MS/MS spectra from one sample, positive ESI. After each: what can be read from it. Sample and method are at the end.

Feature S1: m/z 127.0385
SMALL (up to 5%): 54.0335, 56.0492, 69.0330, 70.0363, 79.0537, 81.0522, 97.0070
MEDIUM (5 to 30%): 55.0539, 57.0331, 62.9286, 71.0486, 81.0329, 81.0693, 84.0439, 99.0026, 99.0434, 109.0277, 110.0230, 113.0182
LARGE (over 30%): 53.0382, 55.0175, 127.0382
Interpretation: Ion formula C6H7O3+; adduct and structure open. Retention 5.7 min.
Fragment ions: 53.0382 C4H5+ (loss of C2H2O3) | 55.0175 C3H3O+ (loss of C3H4O2) | 55.0539 C4H7+ (loss of C2O3) | 57.0331 C3H5O+ (loss of C3H2O2) | 69.0330 C4H5O+ (loss of C2H2O2) | 71.0486 C4H7O+ (loss of C2O2) | 81.0329 C5H5O+ (loss of CH2O2) | 99.0434 C5H7O2+ (loss of CO) | 109.0277 C6H5O2+ (loss of H2O) | 127.0382 C6H7O3+ (precursor)

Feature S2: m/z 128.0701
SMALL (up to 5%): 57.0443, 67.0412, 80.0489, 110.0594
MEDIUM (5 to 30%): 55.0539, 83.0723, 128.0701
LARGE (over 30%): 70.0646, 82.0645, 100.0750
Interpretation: Ion formula C6H10NO2+; adduct and structure open. Retention 5.7 min.
Fragment ions: 55.0539 C4H7+ (loss of C2H3NO2) | 70.0646 C4H8N+ (loss of C2H2O2) | 82.0645 C5H8N+ (loss of CH2O2) | 100.0750 C5H10NO+ (loss of CO) | 128.0701 C6H10NO2+ (precursor)

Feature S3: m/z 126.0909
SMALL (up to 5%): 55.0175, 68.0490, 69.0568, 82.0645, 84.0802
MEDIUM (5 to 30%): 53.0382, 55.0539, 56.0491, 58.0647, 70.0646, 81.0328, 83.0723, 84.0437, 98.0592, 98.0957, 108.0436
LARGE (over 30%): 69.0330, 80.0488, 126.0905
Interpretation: Ion formula C7H12NO+; adduct and structure open. Retention 5.7 min.
Fragment ions: 53.0382 C4H5+ (loss of C3H7NO) | 55.0539 C4H7+ (loss of C3H5NO) | 56.0491 C3H6N+ (loss of C4H6O) | 58.0647 C3H8N+ (loss of C4H4O) | 68.0490 C4H6N+ (loss of C3H6O) | 69.0330 C4H5O+ (loss of C3H7N) | 70.0646 C4H8N+ (loss of C3H4O) | 80.0488 C5H6N+ (loss of C2H6O) | 81.0328 C5H5O+ (loss of C2H7N) | 82.0645 C5H8N+ (loss of C2H4O) | 84.0437 C4H6NO+ (loss of C3H6) | 98.0592 C5H8NO+ (loss of C2H4) | 98.0957 C6H12N+ (loss of CO) | 126.0905 C7H12NO+ (precursor)

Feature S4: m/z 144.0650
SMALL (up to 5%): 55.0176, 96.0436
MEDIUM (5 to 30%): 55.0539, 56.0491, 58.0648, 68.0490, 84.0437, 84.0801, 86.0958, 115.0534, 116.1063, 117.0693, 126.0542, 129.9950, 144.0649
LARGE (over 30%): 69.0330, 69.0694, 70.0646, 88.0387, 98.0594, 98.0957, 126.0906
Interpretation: Ion formula C6H10NO3+; adduct and structure open. Retention 5.7 min.
Fragment ions: 55.0176 C3H3O+ (loss of C3H7NO2) | 55.0539 C4H7+ (loss of C2H3NO3) | 56.0491 C3H6N+ (loss of C3H4O3) | 58.0648 C3H8N+ (loss of C3H2O3) | 68.0490 C4H6N+ (loss of C2H4O3) | 69.0330 C4H5O+ (loss of C2H5NO2) | 69.0694 C5H9+ (loss of CHNO3) | 70.0646 C4H8N+ (loss of C2H2O3) | 84.0437 C4H6NO+ (loss of C2H4O2) | 88.0387 C3H6NO2+ (loss of C3H4O) | 96.0436 C5H6NO+ (loss of CH4O2) | 98.0594 C5H8NO+ (loss of CH2O2) | 126.0542 C6H8NO2+ (loss of H2O) | 144.0649 C6H10NO3+ (precursor)

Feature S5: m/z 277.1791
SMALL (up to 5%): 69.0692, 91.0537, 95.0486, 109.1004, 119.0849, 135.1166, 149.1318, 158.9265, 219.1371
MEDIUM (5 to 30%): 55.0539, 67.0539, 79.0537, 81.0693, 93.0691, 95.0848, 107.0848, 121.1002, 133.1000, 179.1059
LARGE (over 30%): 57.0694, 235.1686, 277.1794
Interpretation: Ion formula C17H25O3+; adduct and structure open. Retention 5.7 min.
Fragment ions: 55.0539 C4H7+ | 57.0694 C4H9+ | 67.0539 C5H7+ | 69.0692 C5H9+ | 79.0537 C6H7+ (loss of C11H18O3) | 81.0693 C6H9+ (loss of C11H16O3) | 93.0691 C7H9+ (loss of C10H16O3) | 95.0848 C7H11+ (loss of C10H14O3) | 107.0848 C8H11+ (loss of C9H14O3) | 109.1004 C8H13+ (loss of C9H12O3) | 119.0849 C9H11+ (loss of C8H14O3) | 121.1002 C9H13+ (loss of C8H12O3) | 133.1000 C10H13+ (loss of C7H12O3) | 179.1059 C11H15O2+ (loss of C6H10O) | 219.1371 C14H19O2+ (loss of C3H6O) | 235.1686 C15H23O2+ (loss of C2H2O) | 277.1794 C17H25O3+ (precursor)

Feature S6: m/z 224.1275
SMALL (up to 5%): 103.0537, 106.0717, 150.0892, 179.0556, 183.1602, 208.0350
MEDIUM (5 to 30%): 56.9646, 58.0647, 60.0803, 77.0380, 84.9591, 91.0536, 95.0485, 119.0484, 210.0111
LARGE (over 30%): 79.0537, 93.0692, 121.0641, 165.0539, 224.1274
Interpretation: Ion formula C12H18NO3+; adduct and structure open. Retention 5.7 min.
Ranked candidates for C12H18NO3 [M]+: tyrosine betaine, C[N+](C)(C)C(Cc1ccc(O)cc1)C(=O)O 10% | C[N+](C)(C)CC(OC(=O)O)c1ccccc1 (in silico) 5% | other 85%
Fragment ions: 58.0647 C3H8N+ (loss of C9H10O3) | 60.0803 C3H10N+ (loss of C9H8O3) | 77.0380 C6H5+ (loss of C6H13NO3) | 79.0537 C6H7+ (loss of C6H11NO3) | 91.0536 C7H7+ (loss of C5H11NO3) | 93.0692 C7H9+ (loss of C5H9NO3) | 95.0485 C6H7O+ (loss of C6H11NO2) | 119.0484 C8H7O+ (loss of C4H11NO2) | 121.0641 C8H9O+ (loss of C4H9NO2) | 165.0539 C9H9O3+ (loss of C3H9N) | 224.1274 C12H18NO3+ (precursor)

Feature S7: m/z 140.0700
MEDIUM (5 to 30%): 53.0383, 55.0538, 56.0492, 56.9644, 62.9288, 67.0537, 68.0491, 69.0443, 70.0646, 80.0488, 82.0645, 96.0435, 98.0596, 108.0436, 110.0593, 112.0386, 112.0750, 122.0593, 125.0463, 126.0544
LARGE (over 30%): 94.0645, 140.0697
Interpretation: Ion formula C7H10NO2+; adduct and structure open. Retention 5.7 min.
Ranked candidates: deferiprone, Cc1c(O)c(=O)ccn1C as [M+H]+ 7% | 5-(hydroxymethyl)-1-methylpyrrole-2-carbaldehyde, Cn1c(C=O)ccc1CO as [M+H]+ 6% | 1,4-dimethylpyridin-1-ium-2,3-diol, Cc1cc[n+](C)c(O)c1O as [M+H]+ 3% | other 84%
Fragment ions: 53.0383 C4H5+ (loss of C3H5NO2) | 55.0538 C4H7+ (loss of C3H3NO2) | 56.0492 C3H6N+ (loss of C4H4O2) | 67.0537 C5H7+ (loss of C2H3NO2) | 68.0491 C4H6N+ (loss of C3H4O2) | 70.0646 C4H8N+ (loss of C3H2O2) | 80.0488 C5H6N+ (loss of C2H4O2) | 82.0645 C5H8N+ (loss of C2H2O2) | 94.0645 C6H8N+ (loss of CH2O2) | 96.0435 C5H6NO+ (loss of C2H4O) | 98.0596 C5H8NO+ (loss of C2H2O) | 108.0436 C6H6NO+ (loss of CH4O) | 110.0593 C6H8NO+ (loss of CH2O) | 112.0386 C5H6NO2+ (loss of C2H4) | 112.0750 C6H10NO+ (loss of CO) | 122.0593 C7H8NO+ (loss of H2O) | 126.0544 C6H8NO2+ (loss of CH2) | 140.0697 C7H10NO2+ (precursor)

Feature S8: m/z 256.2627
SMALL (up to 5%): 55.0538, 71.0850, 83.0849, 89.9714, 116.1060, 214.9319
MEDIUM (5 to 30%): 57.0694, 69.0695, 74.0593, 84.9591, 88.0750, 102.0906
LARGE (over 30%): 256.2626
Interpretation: C16H33NO, seen as [M+H]+. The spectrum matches Palmitamide, CCCCCCCCCCCCCCCC(N)=O (MSI level 2). Branching and double-bond position are not determined by this spectrum. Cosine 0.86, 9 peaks. Retention 5.7 min.
Fragment ions: 55.0538 C4H7+ | 57.0694 C4H9+ (loss of C12H25NO) | 69.0695 C5H9+ (loss of C11H25NO) | 71.0850 C5H11+ (loss of C11H23NO) | 74.0593 C3H8NO+ (loss of C13H26) | 83.0849 C6H11+ (loss of C10H23NO) | 88.0750 C4H10NO+ (loss of C12H24) | 102.0906 C5H12NO+ (loss of C11H22) | 116.1060 C6H14NO+ (loss of C10H20) | 256.2626 C16H34NO+ (precursor)

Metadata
Organism: Homo sapiens
Acquired on: Orbitrap Fusion Lumos
Method: C18 HSS T3, positive mode
Extract: cold ethanol protein precipitation
Material: plasma (NIST SRM 1950)
Title: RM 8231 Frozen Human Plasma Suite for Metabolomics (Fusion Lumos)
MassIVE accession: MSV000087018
